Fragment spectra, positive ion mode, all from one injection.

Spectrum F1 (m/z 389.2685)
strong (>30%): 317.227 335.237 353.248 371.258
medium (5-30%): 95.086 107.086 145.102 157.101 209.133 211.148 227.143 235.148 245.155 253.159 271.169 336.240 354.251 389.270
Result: Ion formula C24H37O4+; adduct and structure open. Likely class: Steroids and steroid derivatives. (p = 1.00). Eluted at 273 s.
Assigned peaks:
  389.270: precursor
  371.258: C24H35O3+ loss of H2O
  353.248: C24H33O2+ loss of 2 H2O
  335.237: C24H31O+ loss of 3 H2O
  317.227: C24H29+ loss of H8O4
  271.169: C18H23O2+
  245.155: C16H21O2+
  227.143: C16H19O+
  211.148: C16H19+
  209.133: C16H17+
  157.101: C12H13+
  145.102: C11H13+
  107.086: C8H11+
  95.086: C7H11+

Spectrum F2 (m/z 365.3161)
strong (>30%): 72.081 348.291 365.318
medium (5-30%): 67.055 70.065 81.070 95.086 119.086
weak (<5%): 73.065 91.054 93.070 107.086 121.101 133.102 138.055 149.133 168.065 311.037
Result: Ion formula C22H41N2O2+; adduct and structure open. (p = 0.99). Eluted at 273 s.
Assigned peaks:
  365.318: precursor
  348.291: C22H38NO2+ loss of NH3
  149.133: C11H17+
  138.055: C7H8NO2+
  121.101: C9H13+
  119.086: C9H11+
  107.086: C8H11+
  95.086: C7H11+
  93.070: C7H9+
  81.070: C6H9+
  72.081: C4H10N+
  70.065: C4H8N+
  67.055: C5H7+

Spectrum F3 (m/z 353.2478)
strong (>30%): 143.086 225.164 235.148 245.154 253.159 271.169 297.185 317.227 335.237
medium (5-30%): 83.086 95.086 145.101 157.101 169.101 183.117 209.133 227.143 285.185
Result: Ion formula C24H33O2+; adduct and structure open. Likely class: Steroids and steroid derivatives. (p = 0.99). Eluted at 274 s.
Assigned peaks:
  335.237: C24H31O+ loss of H2O
  317.227: C24H29+ loss of 2 H2O
  297.185: C20H25O2+ loss of C4H8
  285.185: C19H25O2+ loss of C5H8
  271.169: C18H23O2+ loss of C6H10
  253.159: C18H21O+
  245.154: C16H21O2+
  235.148: C18H19+
  227.143: C16H19O+
  225.164: C17H21+
  209.133: C16H17+
  183.117: C14H15+
  169.101: C13H13+
  157.101: C12H13+
  145.101: C11H13+
  143.086: C11H11+
  95.086: C7H11+
  83.086: C6H11+

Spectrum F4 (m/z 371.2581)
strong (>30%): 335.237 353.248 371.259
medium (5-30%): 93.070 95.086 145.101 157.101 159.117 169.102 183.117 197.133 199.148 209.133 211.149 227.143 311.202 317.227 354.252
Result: Ion formula C24H35O3+; adduct and structure open. Likely class: Steroids and steroid derivatives. (p = 1.00). Eluted at 275 s.
Assigned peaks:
  371.259: precursor
  353.248: C24H33O2+ loss of H2O
  335.237: C24H31O+ loss of 2 H2O
  317.227: C24H29+ loss of 3 H2O
  311.202: C21H27O2+ loss of C3H8O
  227.143: C16H19O+
  211.149: C16H19+
  209.133: C16H17+
  199.148: C15H19+
  197.133: C15H17+
  183.117: C14H15+
  169.102: C13H13+
  159.117: C12H15+
  157.101: C12H13+
  145.101: C11H13+
  95.086: C7H11+
  93.070: C7H9+

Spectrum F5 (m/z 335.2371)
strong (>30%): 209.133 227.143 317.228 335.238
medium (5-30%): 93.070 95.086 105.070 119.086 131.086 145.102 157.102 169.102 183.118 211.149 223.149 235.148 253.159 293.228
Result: Ion formula probably C24H31O+. Possibly formed in the source. (p = 0.85). Eluted at 275 s.
Assigned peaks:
  335.238: precursor
  317.228: C24H29+ loss of H2O
  293.228: C22H29+ loss of C2H2O
  253.159: C18H21O+ loss of C6H10
  235.148: C18H19+
  227.143: C16H19O+
  223.149: C17H19+
  209.133: C16H17+
  183.118: C14H15+
  169.102: C13H13+
  157.102: C12H13+
  145.102: C11H13+
  131.086: C10H11+
  119.086: C9H11+
  105.070: C8H9+
  95.086: C7H11+
  93.070: C7H9+

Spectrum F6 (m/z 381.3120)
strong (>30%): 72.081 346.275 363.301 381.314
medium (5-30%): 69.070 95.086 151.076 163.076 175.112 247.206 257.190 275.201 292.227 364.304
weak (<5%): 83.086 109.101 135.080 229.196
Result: C22H41N2O3+; most likely C22H40N2O3 as [M+H]+. No structure assigned. (p = 0.94). Eluted at 287 s.
Assigned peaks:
  381.314: precursor
  363.301: C22H39N2O2+ loss of H2O
  346.275: C22H36NO2+ loss of H2O + NH3
  292.227: C18H30NO2+ loss of C4H11NO
  247.206: C17H27O+
  175.112: C12H15O+
  163.076: C10H11O2+
  151.076: C9H11O2+
  95.086: C7H11+
  72.081: C4H10N+
  69.070: C5H9+

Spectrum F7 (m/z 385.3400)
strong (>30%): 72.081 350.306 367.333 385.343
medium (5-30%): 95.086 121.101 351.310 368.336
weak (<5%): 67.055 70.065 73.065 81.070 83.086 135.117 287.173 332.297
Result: C22H45N2O3+; most likely C22H44N2O3 as [M+H]+. No structure assigned. (p = 0.98). Eluted at 289 s.
Assigned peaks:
  385.343: precursor
  367.333: C22H43N2O2+ loss of H2O
  350.306: C22H40NO2+ loss of H2O + NH3
  121.101: C9H13+
  95.086: C7H11+
  81.070: C6H9+
  73.065: C4H9O+
  72.081: C4H10N+

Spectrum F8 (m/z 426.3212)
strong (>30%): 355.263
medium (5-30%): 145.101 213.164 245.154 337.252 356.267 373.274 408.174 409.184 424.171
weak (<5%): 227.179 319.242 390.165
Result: [M+NH4]+ of C24H40O5. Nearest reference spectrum cholic acid, CC(CCC(=O)O)C1CCC2C3C(O)CC4CC(O)CCC4(C)C3CC(O)C12C; the fit is partial, so an isomer is as likely. Compound class: Lipids and lipid-like molecules / Steroids and steroid derivatives. Eluted at 293 s.
Assigned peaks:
  373.274: C24H37O3+ loss of 2 H2O + NH3
  355.263: C24H35O2+ loss of H9NO3
  337.252: C24H33O+ loss of H11NO4
  227.179: C17H23+
  213.164: C16H21+
  145.101: C11H13+

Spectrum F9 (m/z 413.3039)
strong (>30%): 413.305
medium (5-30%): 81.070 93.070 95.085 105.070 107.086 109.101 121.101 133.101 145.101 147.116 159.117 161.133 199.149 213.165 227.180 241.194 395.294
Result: Ion formula C27H41O3+; adduct and structure open. (p = 1.00). Eluted at 299 s.
Ranked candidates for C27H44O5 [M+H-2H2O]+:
  CC(=CCCC(C)C1CCC2C3C(O)CC4CC(O)CCC4(C)C3CC(O)C12C)C(=O)O: 0.12
  other: 0.88
Assigned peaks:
  413.305: precursor
  395.294: C27H39O2+ loss of H2O
  227.180: C17H23+
  213.165: C16H21+
  199.149: C15H19+
  161.133: C12H17+
  159.117: C12H15+
  147.116: C11H15+
  145.101: C11H13+
  133.101: C10H13+
  121.101: C9H13+
  109.101: C8H13+
  107.086: C8H11+
  105.070: C8H9+
  95.085: C7H11+
  93.070: C7H9+
  81.070: C6H9+

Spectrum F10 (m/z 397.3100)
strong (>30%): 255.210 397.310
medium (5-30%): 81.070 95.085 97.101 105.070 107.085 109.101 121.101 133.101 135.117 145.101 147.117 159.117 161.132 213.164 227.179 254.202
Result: Ion formula C27H41O2+; adduct and structure open. Likely class: Steroids and steroid derivatives. (p = 1.00). Eluted at 302 s.
Assigned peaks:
  397.310: precursor
  255.210: C19H27+
  227.179: C17H23+
  213.164: C16H21+
  161.132: C12H17+
  159.117: C12H15+
  147.117: C11H15+
  145.101: C11H13+
  135.117: C10H15+
  133.101: C10H13+
  121.101: C9H13+
  109.101: C8H13+
  107.085: C8H11+
  105.070: C8H9+
  97.101: C7H13+
  95.085: C7H11+
  81.070: C6H9+

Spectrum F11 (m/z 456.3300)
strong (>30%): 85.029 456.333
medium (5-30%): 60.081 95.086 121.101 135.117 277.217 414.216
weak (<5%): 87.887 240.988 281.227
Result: [M+H]+ of CAR 18:2;O2, C25H45NO6 (rule-based lipid annotation). The places of the oxygens and of any double bond are not determined. Eluted at 307 s.
Assigned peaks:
  456.333: precursor
  277.217: C18H29O2+
  135.117: C10H15+
  121.101: C9H13+
  95.086: C7H11+
  85.029: C4H5O2+
  60.081: C3H10N+

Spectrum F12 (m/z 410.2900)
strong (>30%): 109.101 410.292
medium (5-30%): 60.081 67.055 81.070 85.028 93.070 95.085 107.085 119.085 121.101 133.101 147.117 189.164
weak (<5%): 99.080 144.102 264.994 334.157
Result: CAR 16:3;O, C23H39NO5, [M+H]+; acylcarnitine by its class-specific fragments. The places of the oxygens and of any double bond are not determined. Eluted at 308 s.
Assigned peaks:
  410.292: precursor
  189.164: C14H21+
  147.117: C11H15+
  144.102: C7H14NO2+
  133.101: C10H13+
  121.101: C9H13+
  119.085: C9H11+
  109.101: C8H13+
  107.085: C8H11+
  99.080: C6H11O+
  95.085: C7H11+
  93.070: C7H9+
  85.028: C4H5O2+
  81.070: C6H9+
  67.055: C5H7+
  60.081: C3H10N+

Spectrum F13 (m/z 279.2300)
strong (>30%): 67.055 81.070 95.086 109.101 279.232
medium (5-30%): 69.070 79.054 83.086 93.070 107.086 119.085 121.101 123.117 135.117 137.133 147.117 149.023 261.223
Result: Ion formula C18H31O2+; adduct and structure open. (p = 1.00). Eluted at 318 s.
Assigned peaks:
  279.232: precursor
  147.117: C11H15+
  137.133: C10H17+
  135.117: C10H15+
  123.117: C9H15+
  121.101: C9H13+
  119.085: C9H11+
  109.101: C8H13+
  107.086: C8H11+
  95.086: C7H11+
  93.070: C7H9+
  83.086: C6H11+
  81.070: C6H9+
  79.054: C6H7+
  69.070: C5H9+
  67.055: C5H7+

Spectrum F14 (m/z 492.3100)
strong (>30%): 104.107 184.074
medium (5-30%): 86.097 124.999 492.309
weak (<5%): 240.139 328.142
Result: Level 3: LPC 16:2 | C24H46NO7P | [M+H]+. Eluted at 328 s.
Assigned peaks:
  492.309: precursor
  184.074: C5H15NO4P+
  124.999: C2H6O4P+
  104.107: C5H14NO+
  86.097: C5H12N+

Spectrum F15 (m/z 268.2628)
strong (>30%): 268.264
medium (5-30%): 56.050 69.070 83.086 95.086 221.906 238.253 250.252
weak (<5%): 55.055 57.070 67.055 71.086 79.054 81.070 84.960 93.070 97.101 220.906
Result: Ion formula C17H34NO+; adduct and structure open. (p = 1.00). Eluted at 328 s.
Assigned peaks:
  268.264: precursor
  250.252: C17H32N+ loss of H2O
  238.253: C16H32N+ loss of CH2O
  97.101: C7H13+
  95.086: C7H11+
  93.070: C7H9+
  83.086: C6H11+
  81.070: C6H9+
  79.054: C6H7+
  71.086: C5H11+
  69.070: C5H9+
  67.055: C5H7+
  57.070: C4H9+
  56.050: C3H6N+
  55.055: C4H7+

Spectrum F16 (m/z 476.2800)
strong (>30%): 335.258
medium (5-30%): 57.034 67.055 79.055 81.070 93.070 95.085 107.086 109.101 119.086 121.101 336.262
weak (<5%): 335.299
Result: Ion formula C23H43NO7P+; adduct and structure open. (p = 1.00). Eluted at 331 s.
Assigned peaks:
  335.258: C21H35O3+
  121.101: C9H13+
  119.086: C9H11+
  109.101: C8H13+
  107.086: C8H11+
  95.085: C7H11+
  93.070: C7H9+
  81.070: C6H9+
  79.055: C6H7+
  67.055: C5H7+
  57.034: C3H5O+

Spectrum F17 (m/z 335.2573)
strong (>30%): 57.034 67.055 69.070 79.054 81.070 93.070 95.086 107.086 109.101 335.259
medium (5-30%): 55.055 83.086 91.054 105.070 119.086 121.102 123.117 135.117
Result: Ion formula C21H35O3+; adduct and structure open. Possibly formed in the source. (p = 1.00). Eluted at 333 s.
Assigned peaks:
  335.259: precursor
  135.117: C10H15+
  123.117: C9H15+
  121.102: C9H13+
  119.086: C9H11+
  109.101: C8H13+
  107.086: C8H11+
  105.070: C8H9+
  95.086: C7H11+
  93.070: C7H9+
  91.054: C7H7+
  83.086: C6H11+
  81.070: C6H9+
  79.054: C6H7+
  69.070: C5H9+
  67.055: C5H7+
  57.034: C3H5O+
  55.055: C4H7+

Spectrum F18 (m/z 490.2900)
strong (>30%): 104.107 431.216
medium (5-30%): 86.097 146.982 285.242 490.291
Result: LPC 14:0, C22H46NO7P, [M+Na]+ (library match). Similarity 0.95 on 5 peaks. Eluted at 334 s.
Assigned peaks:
  490.291: precursor
  431.216: C19H37NaO7P+ loss of C3H9N
  285.242: C17H33O3+
  146.982: C2H5NaO4P+
  104.107: C5H14NO+
  86.097: C5H12N+

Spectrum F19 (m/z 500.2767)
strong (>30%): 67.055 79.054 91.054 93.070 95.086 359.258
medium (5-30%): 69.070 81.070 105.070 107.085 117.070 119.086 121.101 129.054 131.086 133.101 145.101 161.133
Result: [M+H]+ of LPE 20:5, C25H42NO7P (rule-based lipid annotation). The chain is known only by its carbons and double bonds. Eluted at 335 s.
Assigned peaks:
  359.258: C23H35O3+
  161.133: C12H17+
  145.101: C11H13+
  133.101: C10H13+
  131.086: C10H11+
  129.054: C6H9O3+
  121.101: C9H13+
  119.086: C9H11+
  117.070: C9H9+
  107.085: C8H11+
  105.070: C8H9+
  95.086: C7H11+
  93.070: C7H9+
  91.054: C7H7+
  81.070: C6H9+
  79.054: C6H7+
  69.070: C5H9+
  67.055: C5H7+

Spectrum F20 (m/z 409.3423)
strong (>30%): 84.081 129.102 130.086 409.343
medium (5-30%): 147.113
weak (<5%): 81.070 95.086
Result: C24H45N2O3+; most likely C24H44N2O3 as [M+H]+. No structure assigned. Likely class: Carboxylic acids and derivatives. (p = 0.96). Eluted at 340 s.
Assigned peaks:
  409.343: precursor
  147.113: C6H15N2O2+
  130.086: C6H12NO2+
  84.081: C5H10N+

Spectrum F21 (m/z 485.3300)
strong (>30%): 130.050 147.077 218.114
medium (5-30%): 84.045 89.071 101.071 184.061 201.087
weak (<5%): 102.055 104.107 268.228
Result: C24H45N4O6+; most likely C24H44N4O6 as [M+H]+. No structure assigned. (p = 0.96). Eluted at 343 s.
Ranked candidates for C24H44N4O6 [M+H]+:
  CCCCCCCCCCCCCC(=O)NCC(=O)NC(C)C(=O)NC(CCC(N)=O)C(=O)O: 0.49
  other: 0.51
Assigned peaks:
  218.114: C8H16N3O4+
  201.087: C8H13N2O4+
  184.061: C8H10NO4+
  147.077: C5H11N2O3+
  130.050: C5H8NO3+
  101.071: C4H9N2O+
  89.071: C3H9N2O+
  84.045: C4H6NO+

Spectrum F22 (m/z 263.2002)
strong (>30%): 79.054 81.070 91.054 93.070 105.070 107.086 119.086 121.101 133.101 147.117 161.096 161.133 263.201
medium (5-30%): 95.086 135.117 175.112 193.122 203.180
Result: Ion formula C17H27O2+; adduct and structure open. (p = 1.00). Eluted at 343 s.
Assigned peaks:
  263.201: precursor
  203.180: C15H23+ loss of C2H4O2
  193.122: C12H17O2+ loss of C5H10
  175.112: C12H15O+ loss of C5H12O
  161.133: C12H17+
  161.096: C11H13O+
  147.117: C11H15+
  135.117: C10H15+
  133.101: C10H13+
  121.101: C9H13+
  119.086: C9H11+
  107.086: C8H11+
  105.070: C8H9+
  95.086: C7H11+
  93.070: C7H9+
  91.054: C7H7+
  81.070: C6H9+
  79.054: C6H7+

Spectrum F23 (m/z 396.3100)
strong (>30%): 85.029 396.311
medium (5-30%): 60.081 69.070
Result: Ion formula C23H42NO4+; adduct and structure open. Likely class: Fatty Acyls. (p = 1.00). Eluted at 344 s.
Assigned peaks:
  396.311: precursor
  85.029: C4H5O2+
  69.070: C5H9+
  60.081: C3H10N+

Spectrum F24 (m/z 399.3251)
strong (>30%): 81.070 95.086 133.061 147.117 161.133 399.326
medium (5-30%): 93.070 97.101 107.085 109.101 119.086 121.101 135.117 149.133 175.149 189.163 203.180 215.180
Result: Level 3: related to the [M+H-2H2O]+ ion of ChenoDeoxyCholic acid, CC(CCC(=O)O)C1CCC2C3C(O)CC4CC(O)CCC4(C)C3CCC12C, with +C3H6 (+42.0470 Da). Ion formula C27H43O2+. The formula is firmer than the structure. Eluted at 345 s.
Assigned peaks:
  399.326: precursor
  215.180: C16H23+
  203.180: C15H23+
  189.163: C14H21+
  175.149: C13H19+
  161.133: C12H17+
  149.133: C11H17+
  147.117: C11H15+
  135.117: C10H15+
  121.101: C9H13+
  119.086: C9H11+
  109.101: C8H13+
  107.085: C8H11+
  97.101: C7H13+
  95.086: C7H11+
  93.070: C7H9+
  81.070: C6H9+

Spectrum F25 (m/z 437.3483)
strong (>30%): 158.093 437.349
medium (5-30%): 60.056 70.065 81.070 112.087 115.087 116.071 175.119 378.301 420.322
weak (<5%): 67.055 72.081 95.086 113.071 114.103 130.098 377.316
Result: C24H45N4O3+; most likely C24H44N4O3 as [M+H]+. No structure assigned. Likely class: Carboxylic acids and derivatives. (p = 0.99). Eluted at 347 s.
Assigned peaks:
  437.349: precursor
  420.322: C24H42N3O3+ loss of NH3
  378.301: C23H40NO3+ loss of CH5N3
  377.316: C23H41N2O2+ loss of CH4N2O
  175.119: C6H15N4O2+
  158.093: C6H12N3O2+
  130.098: C5H12N3O+
  116.071: C5H10NO2+
  115.087: C5H11N2O+
  114.103: C5H12N3+
  113.071: C5H9N2O+
  112.087: C5H10N3+
  95.086: C7H11+
  81.070: C6H9+
  72.081: C4H10N+
  70.065: C4H8N+
  67.055: C5H7+

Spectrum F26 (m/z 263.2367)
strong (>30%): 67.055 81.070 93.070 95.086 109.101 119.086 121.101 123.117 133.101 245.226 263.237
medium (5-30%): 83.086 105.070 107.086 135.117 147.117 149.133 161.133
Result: Ion formula C18H31O+; adduct and structure open. Likely class: Fatty Acyls. (p = 1.00). Eluted at 349 s.
Assigned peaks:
  263.237: precursor
  245.226: C18H29+ loss of H2O
  161.133: C12H17+
  149.133: C11H17+
  147.117: C11H15+
  135.117: C10H15+
  133.101: C10H13+
  123.117: C9H15+
  121.101: C9H13+
  119.086: C9H11+
  109.101: C8H13+
  107.086: C8H11+
  105.070: C8H9+
  95.086: C7H11+
  93.070: C7H9+
  83.086: C6H11+
  81.070: C6H9+
  67.055: C5H7+

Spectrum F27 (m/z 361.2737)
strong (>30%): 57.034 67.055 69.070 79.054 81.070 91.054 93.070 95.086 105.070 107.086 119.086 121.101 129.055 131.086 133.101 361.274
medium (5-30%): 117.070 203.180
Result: Ion formula C23H37O3+; adduct and structure open. (p = 1.00). Eluted at 351 s.
Assigned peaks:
  361.274: precursor
  203.180: C15H23+
  133.101: C10H13+
  131.086: C10H11+
  129.055: C6H9O3+
  121.101: C9H13+
  119.086: C9H11+
  117.070: C9H9+
  107.086: C8H11+
  105.070: C8H9+
  95.086: C7H11+
  93.070: C7H9+
  91.054: C7H7+
  81.070: C6H9+
  79.054: C6H7+
  69.070: C5H9+
  67.055: C5H7+
  57.034: C3H5O+

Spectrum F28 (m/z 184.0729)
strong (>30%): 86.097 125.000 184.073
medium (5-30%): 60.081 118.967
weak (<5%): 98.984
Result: Ion formula C5H15NO4P+; adduct and structure open. (p = 1.00). Eluted at 352 s.
Assigned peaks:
  184.073: precursor
  125.000: C2H6O4P+ loss of C3H9N
  86.097: C5H12N+ loss of H3PO4
  60.081: C3H10N+

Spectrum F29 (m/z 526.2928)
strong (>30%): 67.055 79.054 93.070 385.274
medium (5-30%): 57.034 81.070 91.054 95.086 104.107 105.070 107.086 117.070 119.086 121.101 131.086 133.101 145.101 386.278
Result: Level 3: LPE 22:6 | C27H44NO7P | [M+H]+. Eluted at 353 s.
Assigned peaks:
  385.274: C25H37O3+
  145.101: C11H13+
  133.101: C10H13+
  131.086: C10H11+
  121.101: C9H13+
  119.086: C9H11+
  117.070: C9H9+
  107.086: C8H11+
  105.070: C8H9+
  95.086: C7H11+
  93.070: C7H9+
  91.054: C7H7+
  81.070: C6H9+
  79.054: C6H7+
  67.055: C5H7+
  57.034: C3H5O+

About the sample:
Source: Mus musculus
Acquired on: Q Exactive
Preparation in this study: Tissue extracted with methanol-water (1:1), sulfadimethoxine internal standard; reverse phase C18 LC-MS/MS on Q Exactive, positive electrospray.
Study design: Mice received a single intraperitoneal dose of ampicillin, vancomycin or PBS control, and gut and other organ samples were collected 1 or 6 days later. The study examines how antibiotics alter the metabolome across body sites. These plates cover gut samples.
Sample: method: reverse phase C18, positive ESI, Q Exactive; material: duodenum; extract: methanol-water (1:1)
Study: ABX 3D Mouse Plates 1-16
Repository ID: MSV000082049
